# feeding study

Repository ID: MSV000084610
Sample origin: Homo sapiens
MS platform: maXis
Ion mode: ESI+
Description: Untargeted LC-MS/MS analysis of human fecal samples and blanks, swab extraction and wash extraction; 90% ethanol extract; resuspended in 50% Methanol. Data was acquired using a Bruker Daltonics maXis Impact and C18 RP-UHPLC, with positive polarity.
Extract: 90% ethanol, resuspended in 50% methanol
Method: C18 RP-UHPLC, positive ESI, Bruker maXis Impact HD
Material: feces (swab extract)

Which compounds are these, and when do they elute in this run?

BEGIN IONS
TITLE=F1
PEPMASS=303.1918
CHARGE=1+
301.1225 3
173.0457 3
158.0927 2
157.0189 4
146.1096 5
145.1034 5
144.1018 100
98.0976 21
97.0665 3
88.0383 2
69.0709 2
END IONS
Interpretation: Likely formula C14H26N2O5 ([M+H]+, ion C14H27N2O5+). Class: Carboxylic acids and derivatives. Retention 2.7 min.
Peak formulas, by exact mass: 98.0976 C6H12N+ | 144.1018 C7H14NO2+

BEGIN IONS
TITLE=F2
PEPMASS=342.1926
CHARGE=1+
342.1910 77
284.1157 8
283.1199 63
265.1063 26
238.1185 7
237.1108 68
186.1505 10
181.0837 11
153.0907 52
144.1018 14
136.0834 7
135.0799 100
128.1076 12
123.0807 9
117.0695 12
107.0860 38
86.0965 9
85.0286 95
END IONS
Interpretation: acylcarnitine; CAR 10:3;O2; C17H27NO6; [M+H]+. Retention 3.2 min.
Peak formulas, by exact mass: 85.0286 C4H5O2+ | 86.0965 C5H12N+ | 107.0860 C8H11+ | 117.0695 C9H9+ | 123.0807 C8H11O+ | 128.1076 C7H14NO+ | 135.0799 C9H11O+ | 144.1018 C7H14NO2+ | 153.0907 C9H13O2+ | 186.1505 C10H20NO2+ | 265.1063 C14H17O5+ (C3H11NO lost) | 283.1199 C14H19O6+ (C3H9N lost) | 284.1157 C13H18NO6+ (C4H10 lost)

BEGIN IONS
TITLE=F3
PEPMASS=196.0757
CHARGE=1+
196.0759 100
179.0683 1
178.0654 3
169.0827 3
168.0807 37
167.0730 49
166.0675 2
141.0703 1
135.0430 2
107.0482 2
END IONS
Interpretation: Likely formula C13H9NO ([M+H]+, ion C13H10NO+). Retention 3.1 min.
Peak formulas, by exact mass: 107.0482 C7H7O+ (C6H3N lost) | 167.0730 C12H9N+• | 168.0807 C12H10N+ (CO lost) | 178.0654 C13H8N+ (H2O lost) | 196.0759 C13H10NO+ precursor

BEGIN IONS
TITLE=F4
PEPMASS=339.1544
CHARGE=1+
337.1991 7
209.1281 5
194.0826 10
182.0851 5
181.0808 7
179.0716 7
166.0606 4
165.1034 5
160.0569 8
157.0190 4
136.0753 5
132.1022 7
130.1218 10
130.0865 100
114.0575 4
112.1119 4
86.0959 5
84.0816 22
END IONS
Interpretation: Likely formula C16H22N2O6 ([M+H]+, ion C16H23N2O6+). Class: Carboxylic acids and derivatives. Retention 0.8 min.
Peak formulas, by exact mass: 84.0816 C5H10N+ | 86.0959 C5H12N+ | 112.1119 C7H14N+ | 130.0865 C6H12NO2+ | 130.1218 C7H16NO+ | 132.1022 C6H14NO2+ | 136.0753 C8H10NO+ | 165.1034 C9H13N2O+ | 179.0716 C10H11O3+ | 194.0826 C10H12NO3+ | 209.1281 C11H17N2O2+

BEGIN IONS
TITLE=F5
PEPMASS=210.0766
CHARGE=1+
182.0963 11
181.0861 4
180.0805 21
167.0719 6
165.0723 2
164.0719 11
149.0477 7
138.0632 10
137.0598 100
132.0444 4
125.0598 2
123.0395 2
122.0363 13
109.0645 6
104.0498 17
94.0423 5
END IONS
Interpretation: The ion is C10H12NO4+. Retention 2.4 min.
Peak formulas, by exact mass: 104.0498 C7H6N+ | 109.0645 C7H9O+ | 122.0363 C7H6O2+• | 137.0598 C8H9O2+ (C2H3NO2 lost) | 164.0719 C9H10NO2+ (CH2O2 lost) | 167.0719 C9H11O3+ (HNCO lost)

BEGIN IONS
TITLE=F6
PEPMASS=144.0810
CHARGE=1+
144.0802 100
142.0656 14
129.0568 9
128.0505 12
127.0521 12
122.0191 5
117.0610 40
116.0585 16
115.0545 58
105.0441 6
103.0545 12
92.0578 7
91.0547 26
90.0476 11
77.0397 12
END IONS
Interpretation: The ion is C10H10N+. Class: Indoles and derivatives. Retention 1.3 min.
Peak formulas, by exact mass: 77.0397 C6H5+ (C4H5N lost) | 90.0476 C7H6+• | 91.0547 C7H7+ (C3H3N lost) | 103.0545 C8H7+ (C2H3N lost) | 115.0545 C9H7+ (CH3N lost) | 128.0505 C9H6N+ (CH4 lost) | 129.0568 C9H7N+• | 144.0802 C10H10N+ precursor

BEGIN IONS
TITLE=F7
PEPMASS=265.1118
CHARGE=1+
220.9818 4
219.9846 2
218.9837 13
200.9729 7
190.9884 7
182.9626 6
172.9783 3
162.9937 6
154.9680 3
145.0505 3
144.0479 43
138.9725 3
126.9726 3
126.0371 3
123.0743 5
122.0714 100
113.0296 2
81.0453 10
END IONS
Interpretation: The ion is C12H17N4OS+. Class: Diazines. Retention 0.2 min.
Peak formulas, by exact mass: 81.0453 C4H5N2+ | 122.0714 C6H8N3+ | 144.0479 C6H10NOS+

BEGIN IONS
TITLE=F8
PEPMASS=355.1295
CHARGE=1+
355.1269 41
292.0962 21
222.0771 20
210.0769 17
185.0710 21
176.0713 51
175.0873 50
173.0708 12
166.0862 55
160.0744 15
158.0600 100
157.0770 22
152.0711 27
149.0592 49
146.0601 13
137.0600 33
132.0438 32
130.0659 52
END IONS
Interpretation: Likely formula C19H18N2O5 ([M+H]+, ion C19H19N2O5+). Retention 2.8 min.
Peak formulas, by exact mass: 130.0659 C9H8N+ | 132.0438 C8H6NO+ | 137.0600 C8H9O2+ | 146.0601 C9H8NO+ | 149.0592 C9H9O2+ | 152.0711 C8H10NO2+ | 157.0770 C10H9N2+ | 158.0600 C10H8NO+ | 166.0862 C9H12NO2+ | 173.0708 C10H9N2O+ | 175.0873 C10H11N2O+ | 176.0713 C10H10NO2+ | 185.0710 C11H9N2O+ | 210.0769 C10H12NO4+ | 222.0771 C11H12NO4+ | 292.0962 C18H14NO3+ (CH5NO2 lost) | 355.1269 C19H19N2O5+ precursor

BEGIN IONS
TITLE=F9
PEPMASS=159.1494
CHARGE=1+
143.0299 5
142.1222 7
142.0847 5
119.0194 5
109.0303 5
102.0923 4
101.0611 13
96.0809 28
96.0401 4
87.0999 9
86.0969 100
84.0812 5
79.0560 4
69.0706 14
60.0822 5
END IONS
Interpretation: Likely formula C8H18N2O ([M+H]+, ion C8H19N2O+). Retention 0.3 min.
Peak formulas, by exact mass: 69.0706 C5H9+ (C3H10N2O lost) | 84.0812 C5H10N+ (C3H9NO lost) | 86.0969 C5H12N+ (C3H7NO lost) | 96.0809 C6H10N+ (C2H9NO lost) | 102.0923 C5H12NO+ (C3H7N lost) | 142.1222 C8H16NO+ (NH3 lost)

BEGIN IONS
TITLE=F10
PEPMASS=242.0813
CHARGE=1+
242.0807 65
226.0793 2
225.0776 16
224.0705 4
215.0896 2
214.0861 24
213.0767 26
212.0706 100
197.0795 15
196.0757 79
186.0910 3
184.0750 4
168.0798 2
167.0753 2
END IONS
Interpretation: Likely formula C14H11NO3 ([M+H]+, ion C14H12NO3+). Retention 2.9 min.
Peak formulas, by exact mass: 196.0757 C13H10NO+ (CH2O2 lost) | 212.0706 C13H10NO2+ (CH2O lost) | 214.0861 C13H12NO2+ (CO lost) | 224.0705 C14H10NO2+ (H2O lost) | 225.0776 C14H11NO2+• | 242.0807 C14H12NO3+ precursor

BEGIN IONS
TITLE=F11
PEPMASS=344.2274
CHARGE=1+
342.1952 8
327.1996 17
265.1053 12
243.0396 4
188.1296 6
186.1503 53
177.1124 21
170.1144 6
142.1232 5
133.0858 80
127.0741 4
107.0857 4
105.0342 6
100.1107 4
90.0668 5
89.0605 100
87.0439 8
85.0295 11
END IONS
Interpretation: The ion is C14H34NO8+. Retention 3.1 min.
Peak formulas, by exact mass: 85.0295 C4H5O2+ | 87.0439 C4H7O2+ | 89.0605 C4H9O2+ | 105.0342 C7H5O+ | 107.0857 C8H11+ | 133.0858 C6H13O3+ | 177.1124 C8H17O4+ | 186.1503 C10H20NO2+ | 188.1296 C9H18NO3+

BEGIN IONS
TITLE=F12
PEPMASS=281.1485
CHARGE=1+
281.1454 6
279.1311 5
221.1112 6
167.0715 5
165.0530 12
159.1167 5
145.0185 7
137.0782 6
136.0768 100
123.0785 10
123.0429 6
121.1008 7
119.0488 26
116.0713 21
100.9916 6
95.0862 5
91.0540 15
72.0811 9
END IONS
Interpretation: Ion formula probably C14H21N2O4+. Retention 0.7 min.
Peak formulas, by exact mass: 72.0811 C4H10N+ | 91.0540 C7H7+ | 95.0862 C7H11+ | 116.0713 C5H10NO2+ | 119.0488 C8H7O+ | 121.1008 C9H13+ | 136.0768 C8H10NO+ | 159.1167 C12H15+ | 167.0715 C9H11O3+

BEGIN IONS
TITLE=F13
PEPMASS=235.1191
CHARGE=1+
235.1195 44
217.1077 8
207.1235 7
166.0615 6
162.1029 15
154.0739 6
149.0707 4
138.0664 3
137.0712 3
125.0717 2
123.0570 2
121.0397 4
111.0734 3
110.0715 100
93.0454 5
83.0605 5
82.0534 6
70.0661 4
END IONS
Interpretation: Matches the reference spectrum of Cyclo(his-pro). Formula C11H14N4O2, ion [M+H]+, structure O=C1NC(Cc2cnc[nH]2)C(=O)N2CCCC12. Isomers are not excluded. Retention 0.3 min.
Peak formulas, by exact mass: 70.0661 C4H8N+ | 83.0605 C4H7N2+ | 93.0454 C5H5N2+ | 110.0715 C5H8N3+ | 121.0397 C6H5N2O+ | 125.0717 C6H9N2O+ | 137.0712 C7H9N2O+ (C4H6N2O lost) | 138.0664 C6H8N3O+ (C5H7NO lost) | 149.0707 C8H9N2O+ (C3H6N2O lost) | 162.1029 C9H12N3+ (C2H3NO2 lost) | 166.0615 C7H8N3O2+ (C4H7N lost) | 207.1235 C10H15N4O+ (CO lost) | 217.1077 C11H13N4O+ (H2O lost) | 235.1195 C11H15N4O2+ precursor

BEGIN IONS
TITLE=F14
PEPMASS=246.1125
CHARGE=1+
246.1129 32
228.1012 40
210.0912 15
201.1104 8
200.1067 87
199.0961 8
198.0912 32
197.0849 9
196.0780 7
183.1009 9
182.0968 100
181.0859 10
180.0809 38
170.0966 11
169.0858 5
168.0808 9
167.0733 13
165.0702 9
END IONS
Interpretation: The ion is C14H16NO3+. Retention 0.4 min.
Peak formulas, by exact mass: 165.0702 C13H9+ (CH7NO3 lost) | 167.0733 C12H9N+• | 168.0808 C12H10N+ (C2H6O3 lost) | 169.0858 C9H13O3+ (C5H3N lost) | 170.0966 C12H12N+ (C2H4O3 lost) | 180.0809 C13H10N+ (CH6O3 lost) | 182.0968 C13H12N+ (CH2O2 + H2O lost) | 198.0912 C13H12NO+ (CH4O2 lost) | 200.1067 C13H14NO+ (CH2O2 lost) | 210.0912 C14H12NO+ (2 H2O lost) | 228.1012 C14H14NO2+ (H2O lost) | 246.1129 C14H16NO3+ precursor

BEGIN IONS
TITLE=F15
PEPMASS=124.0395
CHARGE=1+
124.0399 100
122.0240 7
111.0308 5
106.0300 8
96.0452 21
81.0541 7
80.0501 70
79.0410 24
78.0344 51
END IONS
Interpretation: nicotinic acid, C6H5NO2, [M+H]+, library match (level 2). SMILES O=C(O)c1cccnc1 The spectrum does not separate it from Isonicotinic acid (O=C(O)c1ccncc1). Compound class: Organoheterocyclic compounds > Pyridines and derivatives. Retention 0.3 min.
Peak formulas, by exact mass: 78.0344 C5H4N+ (CH2O2 lost) | 80.0501 C5H6N+ (CO2 lost) | 96.0452 C5H6NO+ (CO lost) | 106.0300 C6H4NO+ (H2O lost) | 124.0399 C6H6NO2+ precursor

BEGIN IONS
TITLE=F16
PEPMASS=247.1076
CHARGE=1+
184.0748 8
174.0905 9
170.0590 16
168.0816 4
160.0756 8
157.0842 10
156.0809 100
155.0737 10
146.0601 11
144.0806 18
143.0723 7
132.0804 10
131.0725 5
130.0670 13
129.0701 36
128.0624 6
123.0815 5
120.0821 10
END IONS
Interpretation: Likely formula C13H14N2O3 ([M+H]+, ion C13H15N2O3+). Retention 1.4 min.
Peak formulas, by exact mass: 120.0821 C8H10N+ | 123.0815 C8H11O+ | 129.0701 C10H9+ | 132.0804 C9H10N+ | 144.0806 C10H10N+ | 146.0601 C9H8NO+ | 155.0737 C11H9N+• | 156.0809 C11H10N+ (C2H5NO3 lost) | 160.0756 C10H10NO+ (C3H5NO2 lost) | 168.0816 C12H10N+ (CH5NO3 lost) | 174.0905 C11H12NO+ (C2H3NO2 lost) | 184.0748 C12H10NO+ (CH5NO2 lost)
Possible structures for C13H14N2O3 [M+H]+ (probability): O=C(O)C1Cc2c([nH]c3ccccc23)C(CO)N1 (0.38) | 3-(2-acetyl-1H-indol-3-yl)-2-aminopropanoic acid, CC(=O)c1[nH]c2ccccc2c1CC(N)C(=O)O (0.04) | 3-(3-acetylindol-3-yl)-2-aminopropanoic acid, CC(=O)C1(CC(N)C(=O)O)C=Nc2ccccc21 (0.03) | other (0.55)

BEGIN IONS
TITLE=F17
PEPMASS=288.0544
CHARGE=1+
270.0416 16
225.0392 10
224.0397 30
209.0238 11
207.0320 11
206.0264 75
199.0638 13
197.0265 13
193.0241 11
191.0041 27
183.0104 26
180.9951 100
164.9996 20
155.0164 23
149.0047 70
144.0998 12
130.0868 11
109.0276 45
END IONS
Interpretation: Likely formula C11H13NO6S ([M+H]+, ion C11H14NO6S+). Retention 1.0 min.
Peak formulas, by exact mass: 109.0276 C6H5O2+ | 149.0047 C8H5OS+ | 155.0164 C7H7O2S+ | 164.9996 C8H5O2S+ | 180.9951 C8H5O3S+ | 183.0104 C8H7O3S+ | 191.0041 C9H5NO2S+• | 197.0265 C9H9O3S+ (C2H5NO3 lost) | 206.0264 C10H8NO2S+ (CH6O4 lost) | 224.0397 C10H10NO3S+ (CH2O2 + H2O lost) | 225.0392 C10H9O6+ (CH5NS lost)

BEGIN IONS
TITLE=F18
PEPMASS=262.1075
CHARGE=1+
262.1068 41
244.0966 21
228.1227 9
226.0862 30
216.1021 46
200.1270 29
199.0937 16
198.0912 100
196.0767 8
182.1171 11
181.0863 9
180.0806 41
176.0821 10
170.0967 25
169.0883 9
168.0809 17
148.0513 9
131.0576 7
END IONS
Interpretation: Likely formula C14H15NO4 ([M+H]+, ion C14H16NO4+). Retention 0.4 min.
Peak formulas, by exact mass: 168.0809 C12H10N+ (C2H6O4 lost) | 170.0967 C12H12N+ (C2H4O4 lost) | 180.0806 C13H10N+ (CH6O4 lost) | 196.0767 C13H10NO+ (CH6O3 lost) | 198.0912 C13H12NO+ (CH2O2 + H2O lost) | 216.1021 C13H14NO2+ (CH2O2 lost) | 226.0862 C14H12NO2+ (2 H2O lost) | 244.0966 C14H14NO3+ (H2O lost) | 262.1068 C14H16NO4+ precursor
